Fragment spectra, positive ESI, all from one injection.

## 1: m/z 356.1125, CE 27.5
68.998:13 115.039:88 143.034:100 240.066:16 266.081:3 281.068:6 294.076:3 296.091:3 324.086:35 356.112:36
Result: Best ion formula, uncertain: C19H18NO6+. Confidence 0.68.
Assigned peaks: 68.998: C3HO2+; 115.039: C5H7O3+; 143.034: C6H7O4+; 240.066: C14H10NO3+ loss of C5H8O3; 324.086: C18H14NO5+ loss of CH4O; 356.112: C19H18NO6+ (precursor)

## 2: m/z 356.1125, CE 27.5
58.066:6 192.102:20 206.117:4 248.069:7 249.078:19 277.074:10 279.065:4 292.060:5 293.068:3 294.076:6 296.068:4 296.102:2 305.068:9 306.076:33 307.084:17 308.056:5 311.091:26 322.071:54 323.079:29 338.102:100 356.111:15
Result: Ion C19H18NO6+, likely [M+H]+ of C19H17NO6; structure open. Confidence 0.98.
Assigned peaks: 58.066: C3H8N+; 192.102: C11H14NO2+ loss of C8H4O4; 249.078: C16H11NO2+•; 277.074: C17H11NO3+•; 292.060: C17H10NO4+ loss of C2H8O2; 294.076: C17H12NO4+ loss of C2H6O2; 306.076: C18H12NO4+ loss of CH6O2; 307.084: C18H13NO4+•; 308.056: C17H10NO5+ loss of C2H8O; 311.091: C18H15O5+ loss of CH3NO; 322.071: C18H12NO5+ loss of CH6O; 323.079: C18H13NO5+•; 338.102: C19H16NO5+ loss of H2O; 356.111: C19H18NO6+ (precursor)

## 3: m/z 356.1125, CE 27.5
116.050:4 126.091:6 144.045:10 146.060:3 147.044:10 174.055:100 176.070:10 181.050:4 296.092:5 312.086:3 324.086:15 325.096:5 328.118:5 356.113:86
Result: Ion C19H18NO6+, likely [M+H]+ of C19H17NO6; structure open. Confidence 0.85.
Assigned peaks: 126.091: C7H12NO+; 144.045: C9H6NO+; 147.044: C9H7O2+; 174.055: C10H8NO2+ loss of C9H10O4; 176.070: C10H10NO2+ loss of C9H8O4; 296.092: C17H14NO4+ loss of C2H4O2; 324.086: C18H14NO5+ loss of CH4O; 328.118: C18H18NO5+ loss of CO; 356.113: C19H18NO6+ (precursor)
Chance of each structure for C19H17NO6 [M+H]+: COc1cc(CC(=O)O)ccc1OCCN1C(=O)c2ccccc2C1=O (0.07); COC(=O)c1ccc(OCCN2C(=O)c3ccccc3C2=O)c(OC)c1 (0.07); 2-(1,3-dioxoisoindol-2-yl)ethyl 2-(4-methoxyphenoxy)acetate, COc1ccc(OCC(=O)OCCN2C(=O)c3ccccc3C2=O)cc1 (0.04); COc1ccc(C(=O)C2=NCCc3cc4c(cc32)OCO4)c(O)c1OC (0.03); something else (0.79)

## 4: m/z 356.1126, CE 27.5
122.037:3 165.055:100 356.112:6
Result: Ion formula C19H18NO6+; adduct and structure open. Confidence 0.93.
Assigned peaks: 165.055: C9H9O3+ loss of C10H9NO3; 356.112: C19H18NO6+ (precursor)

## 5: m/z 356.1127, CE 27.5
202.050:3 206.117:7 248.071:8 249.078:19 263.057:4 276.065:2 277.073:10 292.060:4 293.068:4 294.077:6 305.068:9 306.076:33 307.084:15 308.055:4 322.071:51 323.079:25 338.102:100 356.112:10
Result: Ion C19H18NO6+, likely [M+H]+ of C19H17NO6; structure open. Confidence 0.96.
Assigned peaks: 248.071: C16H10NO2+ loss of C3H8O4; 249.078: C16H11NO2+•; 277.073: C17H11NO3+•; 294.077: C17H12NO4+ loss of C2H6O2; 306.076: C18H12NO4+ loss of CH6O2; 307.084: C18H13NO4+•; 308.055: C17H10NO5+ loss of C2H8O; 322.071: C18H12NO5+ loss of CH6O; 323.079: C18H13NO5+•; 338.102: C19H16NO5+ loss of H2O; 356.112: C19H18NO6+ (precursor)

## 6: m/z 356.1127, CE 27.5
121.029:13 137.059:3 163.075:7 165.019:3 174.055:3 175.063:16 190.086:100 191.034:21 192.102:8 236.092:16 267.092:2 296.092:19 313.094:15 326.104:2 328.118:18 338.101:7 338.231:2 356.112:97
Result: Ion C19H18NO6+, likely [M+H]+ of C19H17NO6; structure open. Class: Isoquinolines and derivatives. Confidence 0.96.
Assigned peaks: 121.029: C7H5O2+; 163.075: C10H11O2+ loss of C9H7NO4; 175.063: C10H9NO2+•; 190.086: C11H12NO2+ loss of C8H6O4; 191.034: C10H7O4+ loss of C9H11NO2; 192.102: C11H14NO2+ loss of C8H4O4; 236.092: C12H14NO4+ loss of C7H4O2; 296.092: C17H14NO4+ loss of C2H4O2; 313.094: C17H15NO5+•; 328.118: C18H18NO5+ loss of CO; 356.112: C19H18NO6+ (precursor)
Chance of each structure for C19H17NO6 [M+H]+: COc1cc2c(cc1OC)C(C(=O)c1ccc3c(c1O)OCO3)=NCC2 (in silico) (0.12); COc1cc2c(cc1OC)C(C(=O)c1cc3c(cc1O)OCO3)=NCC2 (in silico) (0.04); something else (0.84)

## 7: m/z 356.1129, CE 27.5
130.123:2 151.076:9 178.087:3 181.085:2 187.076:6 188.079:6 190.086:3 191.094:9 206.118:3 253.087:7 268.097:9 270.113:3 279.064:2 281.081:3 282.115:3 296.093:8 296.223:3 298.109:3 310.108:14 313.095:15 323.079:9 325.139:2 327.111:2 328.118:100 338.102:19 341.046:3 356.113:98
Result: Ion C19H18NO6+, likely [M+H]+ of C19H17NO6; structure open. Confidence 0.92.
Assigned peaks: 151.076: C9H11O2+; 187.076: C12H11O2+ loss of C7H7NO4; 253.087: C16H13O3+ loss of C3H5NO3; 268.097: C16H14NO3+ loss of C3H4O3; 310.108: C18H16NO4+ loss of CH2O2; 313.095: C17H15NO5+•; 328.118: C18H18NO5+ loss of CO; 338.102: C19H16NO5+ loss of H2O; 356.113: C19H18NO6+ (precursor)
Chance of each structure for C19H17NO6 [M+H]+: Oubatchensine, COc1cc2c(cc1O)C(=O)C(=O)c1cc3c(cc1N(C)CC2)OCO3 (0.15); something else (0.85)

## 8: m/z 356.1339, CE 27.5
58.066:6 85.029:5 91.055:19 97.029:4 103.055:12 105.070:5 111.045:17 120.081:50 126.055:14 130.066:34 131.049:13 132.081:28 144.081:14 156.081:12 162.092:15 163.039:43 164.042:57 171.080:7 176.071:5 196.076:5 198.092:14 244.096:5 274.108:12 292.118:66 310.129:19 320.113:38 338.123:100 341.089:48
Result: Ion C16H22NO8+, likely [M+H]+ of C16H21NO8; structure open. Class: Carboxylic acids and derivatives. Confidence 0.94.
Assigned peaks: 58.066: C3H8N+; 85.029: C4H5O2+; 91.055: C7H7+; 97.029: C5H5O2+; 103.055: C8H7+; 105.070: C8H9+; 111.045: C6H7O2+; 120.081: C8H10N+; 126.055: C6H8NO2+; 130.066: C9H8N+; 131.049: C9H7O+; 132.081: C9H10N+; 144.081: C10H10N+; 156.081: C11H10N+; 162.092: C10H12NO+ loss of C6H10O7; 163.039: C9H7O3+ loss of C7H15NO5; 171.080: C12H11O+ loss of C4H11NO7; 176.071: C10H10NO2+ loss of C6H12O6; 196.076: C13H10NO+ loss of C3H12O7; 198.092: C13H12NO+ loss of C3H10O7; 244.096: C14H14NO3+ loss of C2H8O5; 274.108: C15H16NO4+ loss of CH6O4; 292.118: C15H18NO5+ loss of CH2O2 + H2O; 310.129: C15H20NO6+ loss of CH2O2; 320.113: C16H18NO6+ loss of 2 H2O; 338.123: C16H20NO7+ loss of H2O
Chance of each structure for C16H21NO8 [M+H]+: COC1C(C(=O)NC(Cc2ccccc2)C(=O)O)OC(O)C(O)C1O (in silico) (0.10); COC1C(O)OC(C(=O)NC(Cc2ccccc2)C(=O)O)C(O)C1O (in silico) (0.03); something else (0.87)

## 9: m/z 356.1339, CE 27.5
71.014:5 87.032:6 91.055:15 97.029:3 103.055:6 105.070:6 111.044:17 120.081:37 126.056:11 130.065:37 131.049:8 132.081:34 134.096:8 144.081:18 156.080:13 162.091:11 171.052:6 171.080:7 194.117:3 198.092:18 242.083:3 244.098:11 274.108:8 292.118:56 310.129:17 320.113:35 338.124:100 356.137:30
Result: Ion C16H22NO8+, likely [M+H]+ of C16H21NO8; structure open. Class: Carboxylic acids and derivatives. Confidence 0.98.
Assigned peaks: 71.014: C3H3O2+; 91.055: C7H7+; 103.055: C8H7+; 105.070: C8H9+; 111.044: C6H7O2+; 120.081: C8H10N+; 126.056: C6H8NO2+; 130.065: C9H8N+; 131.049: C9H7O+; 132.081: C9H10N+; 134.096: C9H12N+; 144.081: C10H10N+; 156.080: C11H10N+; 162.091: C10H12NO+ loss of C6H10O7; 171.080: C12H11O+ loss of C4H11NO7; 198.092: C13H12NO+ loss of C3H10O7; 244.098: C14H14NO3+ loss of C2H8O5; 274.108: C15H16NO4+ loss of CH6O4; 292.118: C15H18NO5+ loss of CH2O2 + H2O; 310.129: C15H20NO6+ loss of CH2O2; 320.113: C16H18NO6+ loss of 2 H2O; 338.124: C16H20NO7+ loss of H2O; 356.137: C16H22NO8+ (precursor)
Chance of each structure for C16H21NO8 [M+H]+: COC1C(C(=O)NC(Cc2ccccc2)C(=O)O)OC(O)C(O)C1O (in silico) (0.10); COC1C(O)OC(C(=O)NC(Cc2ccccc2)C(=O)O)C(O)C1O (in silico) (0.03); something else (0.87)

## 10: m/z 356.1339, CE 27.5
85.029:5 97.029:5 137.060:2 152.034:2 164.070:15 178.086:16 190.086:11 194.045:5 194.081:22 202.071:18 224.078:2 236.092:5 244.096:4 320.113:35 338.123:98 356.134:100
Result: Ion formula C16H22NO8+; adduct and structure open. Confidence 0.96.
Assigned peaks: 85.029: C4H5O2+; 97.029: C5H5O2+; 164.070: C9H10NO2+ loss of C7H12O6; 178.086: C10H12NO2+ loss of C6H10O6; 190.086: C11H12NO2+ loss of C5H10O6; 194.045: C9H8NO4+ loss of C7H14O4; 194.081: C10H12NO3+ loss of C6H10O5; 202.071: C8H12NO5+ loss of C8H10O3; 236.092: C12H14NO4+ loss of C4H8O4; 244.096: C14H14NO3+ loss of C2H8O5; 320.113: C16H18NO6+ loss of 2 H2O; 338.123: C16H20NO7+ loss of H2O; 356.134: C16H22NO8+ (precursor)

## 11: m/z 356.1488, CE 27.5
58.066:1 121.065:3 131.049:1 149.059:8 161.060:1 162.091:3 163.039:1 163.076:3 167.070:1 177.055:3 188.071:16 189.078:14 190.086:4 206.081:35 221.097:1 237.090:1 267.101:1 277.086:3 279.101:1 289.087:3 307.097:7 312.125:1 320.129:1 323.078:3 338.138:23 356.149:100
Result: Ion formula C20H22NO5+; adduct and structure open. Confidence 1.00.
Assigned peaks: 121.065: C8H9O+; 149.059: C9H9O2+; 162.091: C10H12NO+ loss of C10H10O4; 163.076: C10H11O2+ loss of C10H11NO3; 177.055: C10H9O3+ loss of C10H13NO2; 188.071: C11H10NO2+ loss of C9H12O3; 189.078: C11H11NO2+•; 190.086: C11H12NO2+ loss of C9H10O3; 206.081: C11H12NO3+ loss of C9H10O2; 277.086: C18H13O3+ loss of C2H9NO2; 289.087: C19H13O3+ loss of CH9NO2; 307.097: C19H15O4+ loss of CH7NO; 338.138: C20H20NO4+ loss of H2O; 356.149: C20H22NO5+ (precursor)

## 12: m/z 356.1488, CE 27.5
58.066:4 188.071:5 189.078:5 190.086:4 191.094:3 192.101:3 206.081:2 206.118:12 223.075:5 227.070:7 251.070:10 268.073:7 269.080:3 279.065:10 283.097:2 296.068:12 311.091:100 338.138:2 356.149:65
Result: Ion C20H22NO5+, likely [M+H]+ of C20H21NO5; structure open. Confidence 0.92.
Assigned peaks: 188.071: C11H10NO2+ loss of C9H12O3; 190.086: C11H12NO2+ loss of C9H10O3; 206.118: C12H16NO2+ loss of C8H6O3; 223.075: C15H11O2+ loss of C5H11NO3; 227.070: C14H11O3+ loss of C6H11NO2; 251.070: C16H11O3+ loss of C4H11NO2; 279.065: C17H11O4+ loss of C3H11NO; 296.068: C17H12O5+•; 311.091: C18H15O5+ loss of C2H7N; 356.149: C20H22NO5+ (precursor)
Chance of each structure for C20H21NO5 [M+H]+: COC1=CC(=O)c2ccc3c(CCN(C)C)cc(OC)c(O)c3c2C1=O (in silico) (0.16); something else (0.84)

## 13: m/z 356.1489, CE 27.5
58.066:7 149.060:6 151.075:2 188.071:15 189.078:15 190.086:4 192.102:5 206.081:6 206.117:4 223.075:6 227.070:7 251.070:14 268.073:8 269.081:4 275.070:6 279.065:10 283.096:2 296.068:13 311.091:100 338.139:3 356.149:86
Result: Ion formula C20H22NO5+; adduct and structure open. Confidence 0.99.
Assigned peaks: 58.066: C3H8N+; 149.060: C9H9O2+; 188.071: C11H10NO2+ loss of C9H12O3; 189.078: C11H11NO2+•; 190.086: C11H12NO2+ loss of C9H10O3; 192.102: C11H14NO2+ loss of C9H8O3; 206.081: C11H12NO3+ loss of C9H10O2; 223.075: C15H11O2+ loss of C5H11NO3; 227.070: C14H11O3+ loss of C6H11NO2; 251.070: C16H11O3+ loss of C4H11NO2; 275.070: C18H11O3+ loss of C2H11NO2; 279.065: C17H11O4+ loss of C3H11NO; 296.068: C17H12O5+•; 311.091: C18H15O5+ loss of C2H7N; 356.149: C20H22NO5+ (precursor)

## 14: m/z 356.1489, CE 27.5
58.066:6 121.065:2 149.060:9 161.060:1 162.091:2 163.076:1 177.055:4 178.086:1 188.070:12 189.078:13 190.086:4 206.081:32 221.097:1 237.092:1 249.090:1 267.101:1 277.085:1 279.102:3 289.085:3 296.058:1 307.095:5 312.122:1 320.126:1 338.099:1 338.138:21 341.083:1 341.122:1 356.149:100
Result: Ion formula C20H22NO5+; adduct and structure open. Confidence 1.00.
Assigned peaks: 58.066: C3H8N+; 121.065: C8H9O+; 149.060: C9H9O2+; 162.091: C10H12NO+ loss of C10H10O4; 163.076: C10H11O2+ loss of C10H11NO3; 177.055: C10H9O3+ loss of C10H13NO2; 188.070: C11H10NO2+ loss of C9H12O3; 189.078: C11H11NO2+•; 190.086: C11H12NO2+ loss of C9H10O3; 206.081: C11H12NO3+ loss of C9H10O2; 277.085: C18H13O3+ loss of C2H9NO2; 279.102: C18H15O3+ loss of C2H7NO2; 338.138: C20H20NO4+ loss of H2O; 356.149: C20H22NO5+ (precursor)

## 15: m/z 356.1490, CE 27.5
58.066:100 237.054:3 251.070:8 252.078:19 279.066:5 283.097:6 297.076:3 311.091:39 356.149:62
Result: Ion formula C20H22NO5+; adduct and structure open. Confidence 0.91.
Assigned peaks: 58.066: C3H8N+; 251.070: C16H11O3+ loss of C4H11NO2; 252.078: C16H12O3+•; 279.066: C17H11O4+ loss of C3H11NO; 283.097: C17H15O4+ loss of C3H7NO; 311.091: C18H15O5+ loss of C2H7N; 356.149: C20H22NO5+ (precursor)

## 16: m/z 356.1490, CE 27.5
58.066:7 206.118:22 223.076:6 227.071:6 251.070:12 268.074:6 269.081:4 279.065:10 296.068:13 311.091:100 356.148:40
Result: Ion C20H22NO5+, likely [M+H]+ of C20H21NO5; structure open. Confidence 0.93.
Assigned peaks: 58.066: C3H8N+; 206.118: C12H16NO2+ loss of C8H6O3; 223.076: C15H11O2+ loss of C5H11NO3; 227.071: C14H11O3+ loss of C6H11NO2; 251.070: C16H11O3+ loss of C4H11NO2; 279.065: C17H11O4+ loss of C3H11NO; 296.068: C17H12O5+•; 311.091: C18H15O5+ loss of C2H7N; 356.148: C20H22NO5+ (precursor)
Chance of each structure for C20H21NO5 [M+H]+: COC1=CC(=O)c2ccc3c(CCN(C)C)cc(OC)c(O)c3c2C1=O (in silico) (0.16); something else (0.84)

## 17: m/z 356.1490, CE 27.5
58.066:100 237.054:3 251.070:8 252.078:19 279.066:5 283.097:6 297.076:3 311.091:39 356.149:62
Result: Ion formula C20H22NO5+; adduct and structure open. Confidence 0.91.
Assigned peaks: 58.066: C3H8N+; 251.070: C16H11O3+ loss of C4H11NO2; 252.078: C16H12O3+•; 279.066: C17H11O4+ loss of C3H11NO; 283.097: C17H15O4+ loss of C3H7NO; 311.091: C18H15O5+ loss of C2H7N; 356.149: C20H22NO5+ (precursor)

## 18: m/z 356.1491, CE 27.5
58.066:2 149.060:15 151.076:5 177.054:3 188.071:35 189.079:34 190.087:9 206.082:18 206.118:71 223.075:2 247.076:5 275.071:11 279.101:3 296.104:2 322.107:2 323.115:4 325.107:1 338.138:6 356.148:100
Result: Ion formula C20H22NO5+; adduct and structure open. Confidence 1.00.
Assigned peaks: 149.060: C9H9O2+; 151.076: C9H11O2+; 177.054: C10H9O3+ loss of C10H13NO2; 188.071: C11H10NO2+ loss of C9H12O3; 189.079: C11H11NO2+•; 190.087: C11H12NO2+ loss of C9H10O3; 206.082: C11H12NO3+ loss of C9H10O2; 206.118: C12H16NO2+ loss of C8H6O3; 247.076: C17H11O2+ loss of C3H11NO3; 275.071: C18H11O3+ loss of C2H11NO2; 279.101: C18H15O3+ loss of C2H7NO2; 338.138: C20H20NO4+ loss of H2O; 356.148: C20H22NO5+ (precursor)

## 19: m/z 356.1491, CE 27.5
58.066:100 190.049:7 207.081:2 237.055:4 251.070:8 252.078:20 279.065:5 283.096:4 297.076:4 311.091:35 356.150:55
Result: Ion formula C20H22NO5+; adduct and structure open. Confidence 0.91.
Assigned peaks: 58.066: C3H8N+; 190.049: C10H8NO3+ loss of C10H14O2; 251.070: C16H11O3+ loss of C4H11NO2; 252.078: C16H12O3+•; 279.065: C17H11O4+ loss of C3H11NO; 283.096: C17H15O4+ loss of C3H7NO; 311.091: C18H15O5+ loss of C2H7N; 356.150: C20H22NO5+ (precursor)

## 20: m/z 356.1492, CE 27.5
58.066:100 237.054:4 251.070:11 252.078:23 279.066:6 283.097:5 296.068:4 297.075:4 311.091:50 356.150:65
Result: Ion formula C20H22NO5+; adduct and structure open. Confidence 0.91.
Assigned peaks: 58.066: C3H8N+; 237.054: C15H9O3+ loss of C5H13NO2; 251.070: C16H11O3+ loss of C4H11NO2; 252.078: C16H12O3+•; 279.066: C17H11O4+ loss of C3H11NO; 283.097: C17H15O4+ loss of C3H7NO; 297.075: C17H13O5+ loss of C3H9N; 311.091: C18H15O5+ loss of C2H7N; 356.150: C20H22NO5+ (precursor)

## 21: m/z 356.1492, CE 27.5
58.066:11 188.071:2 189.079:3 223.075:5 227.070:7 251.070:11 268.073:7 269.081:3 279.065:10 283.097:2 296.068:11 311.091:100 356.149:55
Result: Ion formula C20H22NO5+; adduct and structure open. Confidence 0.99.
Assigned peaks: 58.066: C3H8N+; 223.075: C15H11O2+ loss of C5H11NO3; 227.070: C14H11O3+ loss of C6H11NO2; 251.070: C16H11O3+ loss of C4H11NO2; 279.065: C17H11O4+ loss of C3H11NO; 296.068: C17H12O5+•; 311.091: C18H15O5+ loss of C2H7N; 356.149: C20H22NO5+ (precursor)

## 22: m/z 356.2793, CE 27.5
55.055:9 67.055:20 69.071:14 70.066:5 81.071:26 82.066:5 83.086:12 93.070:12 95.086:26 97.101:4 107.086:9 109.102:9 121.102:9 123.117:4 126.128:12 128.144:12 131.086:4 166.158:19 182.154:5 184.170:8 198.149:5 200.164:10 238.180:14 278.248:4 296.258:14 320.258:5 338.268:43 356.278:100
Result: Ion formula C20H38NO4+; adduct and structure open. Confidence 1.00.
Assigned peaks: 55.055: C4H7+; 67.055: C5H7+; 69.071: C5H9+; 70.066: C4H8N+; 81.071: C6H9+; 82.066: C5H8N+; 83.086: C6H11+; 93.070: C7H9+; 95.086: C7H11+; 97.101: C7H13+; 107.086: C8H11+; 109.102: C8H13+; 121.102: C9H13+; 123.117: C9H15+; 126.128: C8H16N+; 128.144: C8H18N+; 131.086: C10H11+; 166.158: C11H20N+ loss of C9H18O4; 182.154: C11H20NO+ loss of C9H18O3; 184.170: C11H22NO+ loss of C9H16O3; 198.149: C11H20NO2+ loss of C9H18O2; 200.164: C11H22NO2+ loss of C9H16O2; 238.180: C14H24NO2+ loss of C6H14O2; 278.248: C18H32NO+ loss of C2H6O3; 296.258: C18H34NO2+ loss of C2H4O2; 320.258: C20H34NO2+ loss of 2 H2O; 338.268: C20H36NO3+ loss of H2O; 356.278: C20H38NO4+ (precursor)

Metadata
Species named by the depositors: Coptis chinensis
Instrument: Q Exactive
Data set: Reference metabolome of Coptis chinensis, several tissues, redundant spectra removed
